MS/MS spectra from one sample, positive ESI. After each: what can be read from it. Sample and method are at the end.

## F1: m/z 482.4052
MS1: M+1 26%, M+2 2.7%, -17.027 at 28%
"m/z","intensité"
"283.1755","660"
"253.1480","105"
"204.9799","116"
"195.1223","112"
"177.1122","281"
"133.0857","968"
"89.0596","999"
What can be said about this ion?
Ion C25H56NO7+, likely [M+NH4]+ of C25H52O7; structure open. Confidence 0.93. Observed at 1337 s. Energy setting: 30.
Ranked candidates for C25H52O7 [M+NH4]+: CCCCCCCCCCCCCOCCOCCOCCOCCOCCOCCO: 28% | CCCCCCCCCCCC(C)OCCOCCOCCOCCOCCOCCO (in silico): 6% | none of these: 66%
Peaks: 195.1223 C8H19O5+ | 283.1755 C12H27O7+ (C13H29N lost)

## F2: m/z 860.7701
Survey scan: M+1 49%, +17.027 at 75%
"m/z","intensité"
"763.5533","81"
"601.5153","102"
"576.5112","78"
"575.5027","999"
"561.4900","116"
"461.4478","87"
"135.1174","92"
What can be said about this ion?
Level 3: TG 51:3 | C54H98O6 | [M+NH4]+. Only the total of carbons and double bonds is known. Observed at 1335 s. Energy setting: 30.
Peaks: 135.1174 C10H15+ | 575.5027 C37H67O4+

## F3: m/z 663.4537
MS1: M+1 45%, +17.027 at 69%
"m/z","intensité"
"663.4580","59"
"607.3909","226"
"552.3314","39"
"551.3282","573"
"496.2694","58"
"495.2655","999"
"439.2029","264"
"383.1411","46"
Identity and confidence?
Putatively Tris(2,4-di-tert-butylphenyl)phosphate (C42H63O4P, [M+H]+): CC(C)(C)c1ccc(OP(=O)(Oc2ccc(C(C)(C)C)cc2C(C)(C)C)Oc2ccc(C(C)(C)C)cc2C(C)(C)C)c(C(C)(C)C)c1. Observed at 1336 s. Energy setting: 30.
Peaks: 383.1411 C22H24O4P+ | 439.2029 C26H32O4P+ | 495.2655 C30H40O4P+ (C12H24 lost) | 551.3282 C34H48O4P+ (C8H16 lost) | 607.3909 C38H56O4P+ (C4H8 lost) | 663.4580 C42H64O4P+ precursor

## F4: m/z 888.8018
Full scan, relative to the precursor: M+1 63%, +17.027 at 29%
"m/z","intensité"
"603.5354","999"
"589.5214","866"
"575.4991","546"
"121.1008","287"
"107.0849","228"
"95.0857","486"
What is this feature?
Lipid: TG 53:3 (C56H102O6, [M+NH4]+). Observed at 1338 s. Energy setting: 30.
Peaks: 95.0857 C7H11+ | 107.0849 C8H11+ | 121.1008 C9H13+ | 603.5354 C39H71O4+

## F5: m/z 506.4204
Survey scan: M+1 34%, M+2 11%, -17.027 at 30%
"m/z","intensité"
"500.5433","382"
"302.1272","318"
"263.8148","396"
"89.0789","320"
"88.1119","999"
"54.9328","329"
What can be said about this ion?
No annotation. Observed at 1342 s. Energy setting: 30.

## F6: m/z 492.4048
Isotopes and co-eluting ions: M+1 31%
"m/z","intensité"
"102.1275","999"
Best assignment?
Ion formula probably C30H54NO4+. Confidence 0.65. Observed at 1341 s. Energy setting: 30.
Peaks: 102.1275 C6H16N+

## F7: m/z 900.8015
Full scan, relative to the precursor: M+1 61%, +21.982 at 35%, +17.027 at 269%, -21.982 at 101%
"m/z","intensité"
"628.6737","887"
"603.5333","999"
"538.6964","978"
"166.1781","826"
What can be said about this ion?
Composition C57H106NO6+; not identified further. Class: Glycerolipids. Confidence 0.98. Observed at 1340 s. Energy setting: 30.
Peaks: 603.5333 C39H71O4+ | 628.6737 C44H86N+

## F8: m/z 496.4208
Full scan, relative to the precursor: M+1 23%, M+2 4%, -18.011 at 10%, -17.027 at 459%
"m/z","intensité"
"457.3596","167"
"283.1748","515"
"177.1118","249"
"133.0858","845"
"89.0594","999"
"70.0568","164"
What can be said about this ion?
Ion C26H58NO7+, likely [M+NH4]+ of C26H54O7; structure open. Confidence 0.90. Observed at 1342 s. Energy setting: 30.
Ranked candidates for C26H54O7 [M+NH4]+: 3,6,9,12,15,18-Hexaoxadotriacontan-1-ol, CCCCCCCCCCCCCCOCCOCCOCCOCCOCCOCCO: 30% | CCCCCCCCCCCCC(C)OCCOCCOCCOCCOCCOCCO (in silico): 7% | none of these: 63%
Peaks: 283.1748 C12H27O7+

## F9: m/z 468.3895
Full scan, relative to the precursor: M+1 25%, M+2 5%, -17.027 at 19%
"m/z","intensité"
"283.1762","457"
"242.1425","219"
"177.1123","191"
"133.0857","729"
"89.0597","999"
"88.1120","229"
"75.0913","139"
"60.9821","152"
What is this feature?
Composition C24H54NO7+; not identified further. Class: Organooxygen compounds. Confidence 0.93. Observed at 1342 s. Energy setting: 30.

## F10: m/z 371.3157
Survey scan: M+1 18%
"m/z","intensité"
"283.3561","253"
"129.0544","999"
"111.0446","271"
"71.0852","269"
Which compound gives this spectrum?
Composition C22H43O4+; not identified further. Confidence 0.99. Observed at 1342 s. Energy setting: 30.
Peaks: 71.0852 C5H11+ | 111.0446 C6H7O2+ | 129.0544 C6H9O3+

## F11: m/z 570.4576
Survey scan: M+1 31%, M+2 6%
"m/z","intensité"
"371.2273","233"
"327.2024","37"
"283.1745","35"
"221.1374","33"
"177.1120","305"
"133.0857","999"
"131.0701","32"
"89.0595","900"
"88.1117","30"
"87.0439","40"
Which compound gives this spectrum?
Ion C29H64NO9+, likely [M+NH4]+ of C29H60O9; structure open. Confidence 0.96. Observed at 1344 s. Energy setting: 30.
Ranked candidates for C29H60O9 [M+NH4]+: CCCCCCCCCCCC(C)OCCOCCOCCOCCOCCOCCOCCOCCO: 26% | CCCCCCCCCCCCCOCCOCCOCCOCCOCCOCCOCCOCCO: 14% | CCCCCCCCCCC(CC)OCCOCCOCCOCCOCCOCCOCCOCCO (in silico): 4% | CCCCCCC(CCCCCC)OCCOCCOCCOCCOCCOCCOCCOCCO (in silico): 3% | none of these: 53%
Peaks: 87.0439 C4H7O2+ | 89.0595 C4H9O2+ | 133.0857 C6H13O3+ | 177.1120 C8H17O4+ | 371.2273 C16H35O9+ (C13H29N lost)

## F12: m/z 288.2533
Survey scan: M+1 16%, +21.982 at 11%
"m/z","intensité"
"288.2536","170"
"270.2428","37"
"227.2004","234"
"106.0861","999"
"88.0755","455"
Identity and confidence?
[M+H]+ of Lauryl diethanolamide (C16H33NO3); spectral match. CCCCCCCCCCCC(=O)N(CCO)CCO Branching and double-bond position are not determined by this spectrum. Observed at 1343 s. Energy setting: 30.
Peaks: 88.0755 C4H10NO+ | 106.0861 C4H12NO2+ (C12H22O lost) | 227.2004 C14H27O2+ (C2H7NO lost) | 270.2428 C16H32NO2+ (H2O lost) | 288.2536 C16H34NO3+ precursor

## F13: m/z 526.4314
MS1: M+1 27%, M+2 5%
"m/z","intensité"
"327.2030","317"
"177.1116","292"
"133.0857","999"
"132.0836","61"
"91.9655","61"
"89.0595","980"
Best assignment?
Ion C27H60NO8+, likely [M+NH4]+ of C27H56O8; structure open. Confidence 0.98. Observed at 1337 s. Energy setting: 30.
Ranked candidates for C27H56O8 [M+NH4]+: CCCCCCCCCCCCCOCCOCCOCCOCCOCCOCCOCCO: 19% | CCCCCCCCCCCC(C)OCCOCCOCCOCCOCCOCCOCCO (in silico): 10% | none of these: 71%

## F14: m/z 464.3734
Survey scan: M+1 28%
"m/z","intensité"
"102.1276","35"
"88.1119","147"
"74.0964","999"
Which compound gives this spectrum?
Ion formula probably C28H50NO4+. Confidence 0.75. Observed at 1339 s. Energy setting: 30.
Peaks: 74.0964 C4H12N+ | 88.1119 C5H14N+

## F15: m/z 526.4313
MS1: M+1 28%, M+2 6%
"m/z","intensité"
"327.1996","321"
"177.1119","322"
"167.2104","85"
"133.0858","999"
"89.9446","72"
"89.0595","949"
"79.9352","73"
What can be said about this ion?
Ion C27H60NO8+, likely [M+NH4]+ of C27H56O8; structure open. Confidence 0.98. Observed at 1342 s. Energy setting: 30.
Ranked candidates for C27H56O8 [M+NH4]+: CCCCCCCCCCCCCOCCOCCOCCOCCOCCOCCOCCO: 19% | CCCCCCCCCCCC(C)OCCOCCOCCOCCOCCOCCOCCO (in silico): 10% | none of these: 71%

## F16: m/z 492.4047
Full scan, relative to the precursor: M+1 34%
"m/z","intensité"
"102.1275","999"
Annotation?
Ion formula probably C30H54NO4+. Confidence 0.74. Observed at 1335 s. Energy setting: 30.
Peaks: 102.1275 C6H16N+

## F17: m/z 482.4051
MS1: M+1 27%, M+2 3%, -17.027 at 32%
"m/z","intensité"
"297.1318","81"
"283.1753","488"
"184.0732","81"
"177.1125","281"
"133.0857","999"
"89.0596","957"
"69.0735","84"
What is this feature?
Ion C25H56NO7+, likely [M+NH4]+ of C25H52O7; structure open. Confidence 0.93. Observed at 1342 s. Energy setting: 30.
Ranked candidates for C25H52O7 [M+NH4]+: CCCCCCCCCCCCCOCCOCCOCCOCCOCCOCCO: 28% | CCCCCCCCCCCC(C)OCCOCCOCCOCCOCCOCCO (in silico): 6% | none of these: 66%
Peaks: 283.1753 C12H27O7+ (C13H29N lost)

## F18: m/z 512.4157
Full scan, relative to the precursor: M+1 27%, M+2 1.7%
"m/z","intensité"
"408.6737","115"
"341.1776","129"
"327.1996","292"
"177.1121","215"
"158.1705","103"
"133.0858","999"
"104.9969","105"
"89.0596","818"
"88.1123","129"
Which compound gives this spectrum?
Ion C26H58NO8+, likely [M+NH4]+ of C26H54O8; structure open. Confidence 0.94. Observed at 1337 s. Energy setting: 30.
Ranked candidates for C26H54O8 [M+NH4]+: Dodecylheptaglycol, CCCCCCCCCCCCOCCOCCOCCOCCOCCOCCOCCO: 30% | CCCCCCCCCCC(C)OCCOCCOCCOCCOCCOCCOCCO (in silico): 5% | none of these: 65%
Peaks: 89.0596 C4H9O2+ | 133.0858 C6H13O3+ | 177.1121 C8H17O4+

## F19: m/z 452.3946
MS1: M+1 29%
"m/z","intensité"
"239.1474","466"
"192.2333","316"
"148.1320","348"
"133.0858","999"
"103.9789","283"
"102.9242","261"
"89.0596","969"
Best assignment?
Composition C24H54NO6+; not identified further. Class: Organooxygen compounds. Confidence 0.99. Observed at 1336 s. Energy setting: 30.

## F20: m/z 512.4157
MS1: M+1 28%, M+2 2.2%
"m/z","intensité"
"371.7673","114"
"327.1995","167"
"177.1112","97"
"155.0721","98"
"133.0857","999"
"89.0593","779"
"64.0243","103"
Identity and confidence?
Ion C26H58NO8+, likely [M+NH4]+ of C26H54O8; structure open. Confidence 0.95. Observed at 1342 s. Energy setting: 30.
Ranked candidates for C26H54O8 [M+NH4]+: Dodecylheptaglycol, CCCCCCCCCCCCOCCOCCOCCOCCOCCOCCOCCO: 30% | CCCCCCCCCCC(C)OCCOCCOCCOCCOCCOCCOCCO (in silico): 5% | none of these: 65%
Peaks: 89.0593 C4H9O2+ | 133.0857 C6H13O3+ | 177.1112 C8H17O4+

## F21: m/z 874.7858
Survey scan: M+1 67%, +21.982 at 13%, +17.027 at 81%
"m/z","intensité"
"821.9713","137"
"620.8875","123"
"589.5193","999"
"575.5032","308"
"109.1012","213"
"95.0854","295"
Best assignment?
[M+NH4]+ of TG 52:3, C55H100O6 (rule-based lipid annotation). Observed at 1337 s. Energy setting: 30.
Peaks: 95.0854 C7H11+ | 109.1012 C8H13+ | 575.5032 C37H67O4+ | 589.5193 C38H69O4+

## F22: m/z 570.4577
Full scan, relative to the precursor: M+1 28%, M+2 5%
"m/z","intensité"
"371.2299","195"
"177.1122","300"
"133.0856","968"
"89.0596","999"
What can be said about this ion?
Ion C29H64NO9+, likely [M+NH4]+ of C29H60O9; structure open. Confidence 0.96. Observed at 1338 s. Energy setting: 30.
Ranked candidates for C29H60O9 [M+NH4]+: CCCCCCCCCCCC(C)OCCOCCOCCOCCOCCOCCOCCOCCO: 26% | CCCCCCCCCCCCCOCCOCCOCCOCCOCCOCCOCCOCCO: 14% | CCCCCCCCCCC(CC)OCCOCCOCCOCCOCCOCCOCCOCCO (in silico): 4% | CCCCCCC(CCCCCC)OCCOCCOCCOCCOCCOCCOCCOCCO (in silico): 3% | none of these: 53%
Peaks: 89.0596 C4H9O2+ | 133.0856 C6H13O3+ | 177.1122 C8H17O4+

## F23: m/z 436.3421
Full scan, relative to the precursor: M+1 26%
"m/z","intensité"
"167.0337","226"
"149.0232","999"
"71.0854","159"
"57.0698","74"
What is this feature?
Ion C26H46NO4+, likely [M+NH4]+ of C26H42O4; structure open. Confidence 0.96. Observed at 1337 s. Energy setting: 30.
Peaks: 57.0698 C4H9+ | 71.0854 C5H11+ | 149.0232 C8H5O3+ | 167.0337 C8H7O4+

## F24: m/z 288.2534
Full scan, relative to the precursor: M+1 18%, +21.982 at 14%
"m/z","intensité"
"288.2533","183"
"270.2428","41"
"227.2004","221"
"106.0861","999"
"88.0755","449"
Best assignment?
[M+H]+, C16H33NO3, CCCCCCCCCCCC(=O)N(CCO)CCO, Lauryl diethanolamide [level 2] Chain, branch and double-bond positions are not determined. Observed at 1338 s. Energy setting: 30.
Peaks: 88.0755 C4H10NO+ | 106.0861 C4H12NO2+ (C12H22O lost) | 227.2004 C14H27O2+ (C2H7NO lost) | 270.2428 C16H32NO2+ (H2O lost) | 288.2533 C16H34NO3+ precursor

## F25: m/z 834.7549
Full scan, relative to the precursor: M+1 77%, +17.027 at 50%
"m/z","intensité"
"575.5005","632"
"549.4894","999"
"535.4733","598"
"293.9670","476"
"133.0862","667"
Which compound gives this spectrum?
triacylglycerol; TG 49:2; C52H96O6; [M+NH4]+. Sum composition; the individual chains are not resolved. Observed at 1339 s. Energy setting: 30.

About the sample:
MS platform: Thermo Orbitrap ID-X Tribrid
Method: positive mode lipidomics, C18
Run type: pooled QC
Sample metadata: chromatography: Reversed phase; Thermo Accucore Vanquish C18+ UHPLC (100 x 2.1mm, 1.5um); material: Worms
Dataset: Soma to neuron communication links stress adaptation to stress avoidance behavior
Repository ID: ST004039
